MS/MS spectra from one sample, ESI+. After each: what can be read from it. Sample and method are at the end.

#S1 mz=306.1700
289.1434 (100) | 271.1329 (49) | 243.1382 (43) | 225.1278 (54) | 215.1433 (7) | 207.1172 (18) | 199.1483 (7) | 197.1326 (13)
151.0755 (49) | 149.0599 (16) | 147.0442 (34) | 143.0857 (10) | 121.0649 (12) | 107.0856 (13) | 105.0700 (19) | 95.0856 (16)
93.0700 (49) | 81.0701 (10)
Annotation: Ion C17H24NO4+, likely [M+NH4]+ of C17H20O4; structure open. Retention 505 s.

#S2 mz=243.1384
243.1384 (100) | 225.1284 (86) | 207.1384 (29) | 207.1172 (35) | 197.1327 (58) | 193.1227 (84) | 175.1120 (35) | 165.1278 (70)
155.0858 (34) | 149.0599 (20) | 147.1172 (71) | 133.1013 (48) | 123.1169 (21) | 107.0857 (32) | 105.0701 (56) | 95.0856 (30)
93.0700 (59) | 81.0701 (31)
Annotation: Composition C16H19O2+; not identified further. Retention 521 s.

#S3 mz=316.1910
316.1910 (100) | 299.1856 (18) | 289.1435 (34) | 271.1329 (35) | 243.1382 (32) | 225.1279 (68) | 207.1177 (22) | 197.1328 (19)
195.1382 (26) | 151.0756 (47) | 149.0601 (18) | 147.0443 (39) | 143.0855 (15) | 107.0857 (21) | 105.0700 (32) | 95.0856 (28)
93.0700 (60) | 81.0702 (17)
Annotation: Composition C19H26NO3+; not identified further. Retention 506 s.

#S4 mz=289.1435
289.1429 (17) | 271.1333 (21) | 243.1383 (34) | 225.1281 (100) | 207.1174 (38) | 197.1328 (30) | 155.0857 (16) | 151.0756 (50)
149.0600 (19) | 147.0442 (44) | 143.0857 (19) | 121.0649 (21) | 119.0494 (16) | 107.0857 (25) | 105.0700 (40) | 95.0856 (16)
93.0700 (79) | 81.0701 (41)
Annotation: Composition C17H21O4+; not identified further. Retention 518 s.

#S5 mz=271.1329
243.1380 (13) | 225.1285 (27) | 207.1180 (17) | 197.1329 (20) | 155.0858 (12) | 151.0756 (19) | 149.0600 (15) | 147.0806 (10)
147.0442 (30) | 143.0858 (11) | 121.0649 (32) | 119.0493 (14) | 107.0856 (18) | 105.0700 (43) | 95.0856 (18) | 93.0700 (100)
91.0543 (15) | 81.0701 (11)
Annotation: Composition C17H19O3+; not identified further. Co-elutes with S4, which gives this ion as a fragment: possibly formed in the source. Retention 514 s.

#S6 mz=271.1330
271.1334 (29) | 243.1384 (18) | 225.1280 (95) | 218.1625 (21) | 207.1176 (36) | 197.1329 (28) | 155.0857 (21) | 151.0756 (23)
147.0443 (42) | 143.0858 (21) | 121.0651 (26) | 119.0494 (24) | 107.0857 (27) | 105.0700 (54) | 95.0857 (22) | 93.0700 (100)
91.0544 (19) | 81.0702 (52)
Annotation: Composition C17H19O3+; not identified further. Retention 521 s.

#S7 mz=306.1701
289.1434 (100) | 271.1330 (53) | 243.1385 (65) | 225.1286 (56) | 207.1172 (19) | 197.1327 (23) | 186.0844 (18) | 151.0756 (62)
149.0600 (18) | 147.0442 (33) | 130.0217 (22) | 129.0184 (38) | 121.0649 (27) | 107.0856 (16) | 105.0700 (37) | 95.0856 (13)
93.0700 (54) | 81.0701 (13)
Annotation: Ion C17H24NO4+, likely [M+NH4]+ of C17H20O4; structure open. Retention 517 s.

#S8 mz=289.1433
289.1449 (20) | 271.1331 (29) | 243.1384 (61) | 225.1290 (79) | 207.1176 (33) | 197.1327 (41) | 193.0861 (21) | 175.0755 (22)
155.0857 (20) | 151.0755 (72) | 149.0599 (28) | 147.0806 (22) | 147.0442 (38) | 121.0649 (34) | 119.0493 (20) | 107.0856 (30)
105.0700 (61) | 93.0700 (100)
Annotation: Composition C17H21O4+; not identified further. Retention 512 s.

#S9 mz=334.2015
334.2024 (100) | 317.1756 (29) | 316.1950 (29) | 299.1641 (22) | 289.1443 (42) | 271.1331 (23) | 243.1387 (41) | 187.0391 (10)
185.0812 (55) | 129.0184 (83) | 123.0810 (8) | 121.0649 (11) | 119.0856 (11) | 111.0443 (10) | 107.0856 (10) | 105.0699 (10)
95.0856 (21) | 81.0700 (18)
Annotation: Composition C19H28NO4+; not identified further. Retention 511 s.

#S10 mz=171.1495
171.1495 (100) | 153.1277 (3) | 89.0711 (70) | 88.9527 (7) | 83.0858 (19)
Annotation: Ion C9H19N2O+, likely [M+H]+ of C9H18N2O; structure open. Retention 522 s.

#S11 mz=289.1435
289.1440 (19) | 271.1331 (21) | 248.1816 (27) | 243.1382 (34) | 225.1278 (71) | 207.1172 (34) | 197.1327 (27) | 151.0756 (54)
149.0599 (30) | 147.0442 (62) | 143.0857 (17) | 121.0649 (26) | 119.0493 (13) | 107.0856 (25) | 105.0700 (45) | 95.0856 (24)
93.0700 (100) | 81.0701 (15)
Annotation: Composition C17H21O4+; not identified further. Retention 506 s.

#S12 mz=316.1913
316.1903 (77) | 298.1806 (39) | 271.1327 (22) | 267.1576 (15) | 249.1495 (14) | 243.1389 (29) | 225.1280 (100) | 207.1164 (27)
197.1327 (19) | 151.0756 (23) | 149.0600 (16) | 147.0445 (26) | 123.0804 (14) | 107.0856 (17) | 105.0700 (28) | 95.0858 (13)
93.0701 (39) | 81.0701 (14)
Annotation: Ion C19H26NO3+, likely [M+H]+ of C19H25NO3; structure open. Retention 522 s.

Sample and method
Source given for the study: environmental samples
Mass spectrometer: Q Exactive
Material: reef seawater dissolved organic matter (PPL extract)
Setting: coral reef, Moorea
Extract: solid-phase extraction (PPL)
Data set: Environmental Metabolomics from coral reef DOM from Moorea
